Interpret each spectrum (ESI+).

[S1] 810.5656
146.983 : 6 (C4H4O4P+)
184.076 : 16 (C12H10NO+)
333.280 : 33 (C22H37O2+)
334.287 : 9
389.307 : 39 (C28H39N+•)
390.305 : 7
669.546 : 100 (C43H73O5+)
670.548 : 53 (C43H75O3P+•)
671.545 : 15
808.593 : 6
ID: The ion is C45H81NO9P+. Likely class: Glycerophospholipids. Confidence 0.97. Eluted at 9.9 min.

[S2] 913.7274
191.179 : 56 (C14H23+)
203.180 : 25 (C15H23+)
205.195 : 10 (C15H25+)
249.185 : 28 (C16H25O2+)
393.351 : 11 (C29H45+)
411.362 : 92 (C29H47O+)
412.364 : 25
439.357 : 100 (C30H47O2+)
440.359 : 31
457.366 : 10 (C30H49O3+)
ID: The ion is C60H97O6+. Confidence 0.96. Eluted at 8.4 min.

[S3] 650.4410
184.073 : 100 (C5H15NO4P+)
185.077 : 11
337.106 : 5
650.434 : 10 (precursor)
ID: The ion is C33H65NO9P+. Likely class: Glycerophospholipids. Confidence 0.99. Eluted at 8.1 min.

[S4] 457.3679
121.101 : 30 (C9H13+)
135.116 : 34 (C10H15+)
149.133 : 33 (C11H17+)
163.148 : 81 (C12H19+)
189.163 : 42 (C14H21+)
191.178 : 53 (C14H23+)
203.180 : 71 (C15H23+)
231.213 : 31
411.361 : 100 (C29H47O+ (CH2O2 lost))
412.365 : 45
ID: C30H49O3+; most likely C30H48O3 as [M+H]+. No structure assigned. Likely class: Prenol lipids. Confidence 0.94. Eluted at 8.4 min.
Structure candidates for C30H48O3 [M+H]+, most likely first: 30% Oleanolic acid, CC1(C)CCC2(C(=O)O)CCC3(C)C(=CCC4C5(C)CCC(O)C(C)(C)C5CCC43C)C2C1; 15% Ursolic acid, CC1CCC2(C(=O)O)CCC3(C)C(=CCC4C5(C)CCC(O)C(C)(C)C5CCC43C)C2C1C; 8% CC(C)=C1CCC2(C(=O)O)CCC3(C)C(CCC4C5(C)CCC(O)C(C)(C)C5CCC43C)C12; 4% 28-oxoallobetulin, CC1(C)CCC23CCC4(C)C(CCC5C6(C)CCC(O)C(C)(C)C6CCC54C)C2C1OC3=O; 3% Maprounic acid, CC1(C)CCC2(C(=O)O)CC=C3C(C)(CCC4C3(C)CCC3C(C)(C)C(O)CCC43C)C2C1; 40% none of these

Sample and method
Source given for the study: food metagenome
Acquired on: maXis
Study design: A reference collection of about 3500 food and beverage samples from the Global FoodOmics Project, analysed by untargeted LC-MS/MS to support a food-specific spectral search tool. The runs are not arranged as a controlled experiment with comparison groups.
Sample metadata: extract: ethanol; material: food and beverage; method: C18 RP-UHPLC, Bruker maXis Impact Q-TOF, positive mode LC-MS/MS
Study: Global Foodomics dataset 3500
Repository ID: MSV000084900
